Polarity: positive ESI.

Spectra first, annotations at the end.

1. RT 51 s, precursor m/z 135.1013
88.0200 6
89.0601 100 C4H9O2+ (C2H6O lost)
92.9014 5
93.9367 5
108.0738 8
117.0917 29 C6H13O2+ (H2O lost)
125.0135 4
131.9689 6
135.1016 81 C6H15O3+ precursor
2. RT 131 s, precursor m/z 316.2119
81.0698 4 C6H9+
84.0805 4 C5H10N+
102.0910 63 C5H12NO+
103.0943 3
115.0390 3 C5H7O3+
123.1167 13 C9H15+
124.1194 3
128.1053 3
316.2117 100 C16H30NO5+ precursor
3. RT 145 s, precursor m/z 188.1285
79.0503 5
83.0894 8
86.0590 9 C4H8NO+
97.0992 6
107.0918 6
111.0821 6
113.0598 8 C6H9O2+ (C3H9NO lost)
118.0900 6
123.0826 10
123.1134 5
124.1113 11 C8H14N+ (CH2O2 + H2O lost)
125.0565 6
125.0963 6 C8H13O+ (CH5NO2 lost)
141.8262 5
142.1220 14 C8H16NO+ (CH2O2 lost)
142.1540 6
152.1139 7
153.0876 25
170.0922 7
170.1168 100 C9H16NO2+ (H2O lost)
171.0807 7
172.1297 5
4. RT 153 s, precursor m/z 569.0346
108.0441 37 C6H6NO+
130.0240 4 C3H4N3O3+
156.0118 69 C6H6NO2S+
157.0200 7 C3H10ClN2OS+
184.0730 5
282.1041 5
285.0210 100
286.0210 10
287.0156 26
5. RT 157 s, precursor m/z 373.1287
137.0591 5 C8H9O2+
143.0491 6 C10H7O+
151.0393 100 C8H7O3+
152.0432 5
203.0680 8
205.0812 8
219.0685 9
231.0650 11 C13H11O4+
247.0770 10
249.0767 30 C13H13O5+
250.0737 4
253.0851 6 C16H13O3+
278.0912 6
279.0935 5
295.0921 9
296.1114 6
299.1297 7
311.1299 6
327.1224 25 C19H19O5+ (CH2O2 lost)
328.1267 6
340.1727 6
348.1647 9
355.1168 37 C20H19O6+ (H2O lost)
357.1404 6
360.1726 4
370.2142 9
371.2037 6
373.1273 34 C20H21O7+ precursor
6. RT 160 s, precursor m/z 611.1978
85.0281 14 C4H5O2+
129.0550 14 C6H9O3+
147.0650 9 C6H11O4+
153.0175 12 C7H5O4+
177.0529 9
281.0675 4
303.0865 100 C16H15O6+
304.0899 16
345.1010 5
413.1214 11 C22H21O8+
431.1355 5
7. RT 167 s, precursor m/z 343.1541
91.0555 1
131.0840 2
137.0598 8 C8H9O2+
144.0586 1
145.0667 2
147.0449 2 C9H7O2+
151.0734 1
159.0803 1 C11H11O+
168.0551 2
177.0912 5 C11H13O2+
179.0723 1
181.0627 2
191.1060 3 C12H15O2+
196.0501 2
197.0585 2
210.0677 1
211.0789 2
213.0531 1
219.1014 4 C13H15O3+
220.1065 1
225.0564 1
226.0633 1
239.0684 2
240.0786 3 C15H12O3+•
241.0888 2
256.0734 2
257.0762 2
258.0801 1
271.0959 18 C16H15O4+ (C4H8O lost)
272.1010 4
283.1352 1
285.1041 1
299.1301 1
325.1291 1
341.1429 1
343.1539 100 C20H23O5+ precursor
8. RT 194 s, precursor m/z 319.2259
109.1029 9
121.0996 6
131.0848 12 C10H11+
143.0829 9
144.0952 5
159.1235 10
161.1250 5
165.0936 11
171.1153 9
172.1206 5
173.1373 7
185.1289 8
193.1191 9
197.0992 6
199.1484 9 C15H19+
203.1788 23 C15H23+
204.0977 5
204.1837 6
213.1640 6 C16H21+
217.1277 5
233.1056 6
243.1401 5
253.1984 6
255.2105 20 C19H27+ (CH2O2 + H2O lost)
256.2132 9
273.2216 100 C19H29O+ (CH2O2 lost)
274.2274 11
277.1766 15
299.2013 30
300.2061 7
301.2149 46 C20H29O2+ (H2O lost)
302.2243 18 C20H30O2+•
304.0921 5
305.1096 5
317.2102 5
319.2274 64 C20H31O3+ precursor
9. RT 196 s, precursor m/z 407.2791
213.1636 6 C16H21+
231.1767 4
243.1374 14
271.1687 6
307.2413 19 C23H31+
325.2520 6 C23H33O+ (CH6O4 lost)
335.2378 16 C24H31O+ (H8O4 lost)
353.2473 100 C24H33O2+ (3 H2O lost)
354.2511 26
371.2573 31 C24H35O3+ (2 H2O lost)
372.2597 8
389.2694 22 C24H37O4+ (H2O lost)
390.2758 4
407.2823 4 C24H39O5+ precursor
10. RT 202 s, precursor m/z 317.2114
79.0531 6
83.0847 3 C6H11+
121.0971 4
123.1160 12 C9H15+
131.0856 6 C10H11+
141.0692 3 C11H9+
145.0995 5
149.0598 6 C9H9O2+
151.1177 3
153.0654 5
155.0868 5
161.1306 3
163.1091 5
164.1268 4
171.1165 5 C13H15+
173.1381 5
183.1138 8
197.1343 5
209.1208 5
211.1483 11 C16H19+
215.1368 7
229.1646 3
229.1983 4
233.1172 6 C14H17O3+ (C6H12 lost)
243.2088 4
253.1940 30 C19H25+ (CH2O2 + H2O lost)
257.1638 4
268.1375 4
271.2061 29 C19H27O+ (CH2O2 lost)
273.1991 5
287.2024 5
289.2237 5
299.2006 23 C20H27O2+ (H2O lost)
300.1988 6
315.1959 4
317.2117 100 C20H29O3+ precursor
11. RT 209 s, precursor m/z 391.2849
95.0860 8 C7H11+
105.0708 7 C8H9+
107.0856 9 C8H11+
119.0847 8 C9H11+
121.1007 4 C9H13+
128.0612 5
131.0868 6
133.0988 10
143.0858 5 C11H11+
145.1009 13 C11H13+
147.1172 11 C11H15+
157.1019 7 C12H13+
159.1170 11 C12H15+
161.1298 7
171.1151 5
173.1309 8
185.1313 4
209.1347 4
213.1631 16 C16H21+
227.1760 5
259.1660 4
309.2620 5
319.2407 5 C24H31+ (H8O4 lost)
337.2491 4
355.2633 100 C24H35O2+ (2 H2O lost)
356.2656 19
374.2795 6
12. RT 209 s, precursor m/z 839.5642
355.2633 25 C24H35O2+
356.2643 15
373.2732 12 C24H37O3+
374.2772 8
426.3215 5
427.3243 6
431.2768 100 C24H40NaO5+
432.2797 26
433.2818 5
447.2429 5
449.2843 5 C33H37O+
465.2545 7
632.4166 4
839.5635 9 C48H80NaO10+ precursor
13. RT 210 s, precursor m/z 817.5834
355.2637 86 C24H35O2+
356.2668 24
373.2747 100 C24H37O3+
374.2779 21
375.2808 4
391.2874 6
817.5835 5 C48H81O10+ precursor
14. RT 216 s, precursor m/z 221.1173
91.0486 6
109.0696 9
110.0354 9 C6H6O2+•
115.0562 17
128.0629 35 C10H8+•
133.0671 8
137.0599 78 C8H9O2+ (C5H8O lost)
141.0706 8 C11H9+ (C2H8O3 lost)
143.0678 9
144.0525 7
144.0855 6
145.0643 39 C10H9O+ (C3H8O2 lost)
145.0989 8
147.0853 10
158.0753 12
162.0680 27 C10H10O2+•
163.0494 8
163.0680 7
171.0780 18
173.0620 7
174.0623 7
177.0910 10 C11H13O2+ (C2H4O lost)
181.9657 8
188.0777 8
189.0870 6
191.8774 9
197.0122 18
203.1065 72 C13H15O2+ (H2O lost)
204.1136 11 C13H16O2+•
206.0249 8
209.0437 7
210.0735 8
212.9818 9
216.0351 7
219.0820 7
221.1183 100 C13H17O3+ precursor
15. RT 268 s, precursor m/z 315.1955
117.0684 3
131.0838 3
143.0867 3
147.0816 4
157.0637 3
171.0820 7
187.1119 68 C13H15O+
188.1152 8
199.1122 7 C14H15O+
213.1261 9
269.1901 6 C19H25O+ (CH2O2 lost)
315.1954 100 C20H27O3+ precursor
16. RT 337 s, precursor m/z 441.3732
81.0690 34 C6H9+
95.0851 57 C7H11+
107.0844 44
109.1035 38
111.0810 25 C7H11O+
119.0845 26 C9H11+
121.0995 34
123.1171 35 C9H15+
133.0997 28
135.1171 35 C10H15+
147.1162 30 C11H15+
149.1322 50 C11H17+
161.1323 43 C12H17+
163.1474 50 C12H19+
173.1309 31
177.1650 17
189.1635 19 C14H21+
195.1746 20 C13H23O+
201.1637 25 C15H21+
203.1794 50 C15H23+
207.1751 30 C14H23O+
215.1812 39
217.1975 29
219.1755 29
221.1893 39 C15H25O+
229.1954 22 C17H25+
233.1909 34 C16H25O+
247.2056 33 C17H27O+
255.2081 18
257.2258 17 C19H29+
271.2464 19
283.2364 18
411.3571 20
423.3629 100 C30H47O+ (H2O lost)
424.3611 23
441.3752 88 C30H49O2+ precursor
17. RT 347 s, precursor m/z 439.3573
81.0687 11
93.0702 15 C7H9+
95.0862 37 C7H11+
107.0869 17
109.0999 10
119.0832 17
121.1007 10 C9H13+
133.0997 12
135.1142 14
139.1095 16
145.1015 12 C11H13+
149.1325 18 C11H17+
161.1305 10
175.1518 10
177.1648 8
189.1653 19
193.1626 15
194.1628 14
201.1668 12
205.1578 12 C14H21O+
213.1647 11
219.1739 21 C15H23O+
220.1821 12 C15H24O+•
227.1815 11
245.1908 100 C17H25O+
257.1883 9
259.2039 10
273.2188 27
274.2280 9
285.2208 18 C20H29O+
299.2375 12 C21H31O+
381.3128 15
409.3450 20 C29H45O+ (CH2O lost)
421.3459 21 C30H45O+ (H2O lost)
422.3508 12
439.3591 57 C30H47O2+ precursor
18. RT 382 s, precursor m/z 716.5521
85.1018 6 C6H13+
87.0445 9 C4H7O2+
89.0597 31 C4H9O2+
97.1033 7
99.1176 7 C7H15+
107.0719 5
125.1290 4
127.1641 4
132.0734 4
133.0564 5
133.0867 34 C6H13O3+
134.0869 6
139.1464 4
177.1135 29
178.1150 4
197.2346 4
221.1384 16 C10H21O5+
230.0020 4
241.2495 4
265.1677 13 C15H23NO3+•
285.2728 9
305.2800 4
309.1468 4
329.3035 7
353.2168 7 C16H33O8+
503.3076 12 C22H47O12+
504.3239 7
523.4294 4
565.0013 4
567.4390 5
612.4793 5
655.5134 7
699.5269 47 C36H75O12+ (NH3 lost)
700.5212 9 C35H74NO12+ (CH4 lost)
701.5320 4
716.5522 100 C36H78NO12+ precursor
19. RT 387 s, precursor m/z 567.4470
85.1017 16 C6H13+
89.0599 100 C4H9O2+
99.1141 9
107.0713 5
133.0861 43 C6H13O3+
134.0903 8
155.1774 5
161.1147 5
175.0910 4
177.1106 22
178.1184 5
197.2259 8 C14H29+
221.1329 9 C17H17+
267.1905 5
283.1807 6
285.2802 17
329.3109 4
371.2283 5 C16H35O9+
371.2570 5
545.4053 8
20. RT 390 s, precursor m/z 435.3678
85.1006 14 C6H13+
89.0591 100
99.1154 8
111.1211 5
133.0859 68
134.0887 11
139.1465 5
177.1104 6
239.1487 23 C10H23O6+
240.1516 9
329.2793 5
391.3370 7

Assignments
1 (135.1013): Likely formula C6H14O3 ([M+H]+, ion C6H15O3+).
Candidates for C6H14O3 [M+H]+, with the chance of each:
  2-(2-Ethoxyethoxy)ethanol, CCOCCOCCO (0.29)
  something else (0.71)
2 (316.2119): Likely formula C16H29NO5 ([M+H]+, ion C16H30NO5+).
Candidates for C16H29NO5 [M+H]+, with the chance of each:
  COC(=O)CCC(=O)OCCN1C(C)(C)CC(O)CC1(C)C (0.11)
  CC1(C)CC(OC(=O)CCCC(=O)O)CC(C)(C)N1CCO (in silico) (0.03)
  COC(=O)CCC(=O)OC1CC(C)(C)N(CCO)C(C)(C)C1 (in silico) (0.03)
  something else (0.83)
3 (188.1285): Likely formula C9H17NO3 ([M+H]+, ion C9H18NO3+).
Candidates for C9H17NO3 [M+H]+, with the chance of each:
  3-(2-amino-2-oxoethyl)-5-methylhexanoic acid, CC(C)CC(CC(N)=O)CC(=O)O (0.10)
  something else (0.90)
4 (569.0346): Composition C20H19Cl2N8O4S2+; not identified further.
5 (373.1287): Composition C20H21O7+; not identified further.
6 (611.1978): [M+H]+ of C28H34O15: Neohesperidin, COc1ccc(C2CC(=O)c3c(O)cc(OC4OC(CO)C(O)C(O)C4OC4OC(C)C(O)C(O)C4O)cc3O2)cc1O, or an isomer much like it.
Candidates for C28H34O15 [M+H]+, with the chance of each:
  Hesperidin, COc1ccc(C2CC(=O)c3c(O)cc(OC4OC(COC5OC(C)C(O)C(O)C5O)C(O)C(O)C4O)cc3O2)cc1O (0.30)
  Neohesperidin, COc1ccc(C2CC(=O)c3c(O)cc(OC4OC(CO)C(O)C(O)C4OC4OC(C)C(O)C(O)C4O)cc3O2)cc1O (0.15)
  something else (0.55)
7 (343.1541): Composition C20H23O5+; not identified further.
8 (319.2259): Composition C20H31O3+; not identified further.
Candidates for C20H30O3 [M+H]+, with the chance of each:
  Isosteviol, CC12CCC3C(CCC4C(C)(C(=O)O)CCCC34C)(CC1=O)C2 (0.22)
  Steviol, C=C1CC23CCC4C(C)(C(=O)O)CCCC4(C)C2CCC1(O)C3 (0.04)
  something else (0.74)
9 (407.2791): Formula C24H38O5, ion [M+H]+. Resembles 3-alpha-7-beta-12-keto (CC(CCC(=O)O)C1CCC2C3C(O)CC4CC(O)CCC4(C)C3CC(=O)C12C) but not peak for peak; possibly an isomer.
10 (317.2114): Composition C20H29O3+; not identified further.
11 (391.2849): [M+H-H2O]+ of C24H40O5: cholic acid, CC(CCC(=O)O)C1CCC2C3C(O)CC4CC(O)CCC4(C)C3CC(O)C12C, or an isomer much like it.
Candidates, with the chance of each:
  3alpha,12alpha-Dihydroxy-5beta-chol-8-en-24-oic Acid, CC(CCC(=O)O)C1CCC2C3=C(CC(O)C21C)C1(C)CCC(O)CC1CC3 as [M+H]+ (0.16)
  cholic acid, CC(CCC(=O)O)C1CCC2C3C(O)CC4CC(O)CCC4(C)C3CC(O)C12C as [M+H-H2O]+ (0.10)
  avicholic acid, CC(CCC(=O)O)C1C(O)CC2C3C(O)CC4CC(O)CCC4(C)C3CCC21C as [M+H-H2O]+ (0.03)
  something else (0.71)
12 (839.5642): Composition C48H80NaO10+; not identified further.
13 (817.5834): Composition C48H81O10+; not identified further.
Candidates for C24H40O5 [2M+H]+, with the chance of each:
  cholic acid, CC(CCC(=O)O)C1CCC2C3C(O)CC4CC(O)CCC4(C)C3CC(O)C12C (0.30)
  something else (0.70)
14 (221.1173): Composition C13H17O3+; not identified further.
Candidates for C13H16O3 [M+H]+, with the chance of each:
  2-methoxy-4-(4-methyl-3,6-dihydro-2H-pyran-2-yl)phenol, COc1cc(C2CC(C)=CCO2)ccc1O (0.14)
  2-methoxy-4-(4-methylideneoxan-2-yl)phenol, C=C1CCOC(c2ccc(O)c(OC)c2)C1 (0.12)
  COc1cc2c(cc1O)C1(C)CCC(C2)O1 (in silico) (0.03)
  something else (0.71)
15 (315.1955): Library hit: 1,4a-dimethyl-9-oxo-7-propan-2-yl-3,4,10,10a-tetrahydro-2H-phenanthrene-1-carboxylic acid; C20H26O3; [M+H]+; CC(C)c1ccc2c(c1)C(=O)CC1C(C)(C(=O)O)CCCC21C. Regioisomers cannot be ruled out by MS2.
16 (441.3732): Composition C30H49O2+; not identified further. Class: Prenol lipids.
17 (439.3573): Composition C30H47O2+; not identified further.
18 (716.5521): Composition C36H78NO12+; not identified further.
19 (567.4470): Composition C30H63O9+; not identified further. Another ion of the same compound would help confirm this.
20 (435.3678): Likely formula C24H50O6 ([M+H]+, ion C24H51O6+).
Candidates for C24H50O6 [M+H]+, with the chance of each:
  CCCCCCCCCCCCCCOCCOCCOCCOCCOCCO (0.47)
  something else (0.53)
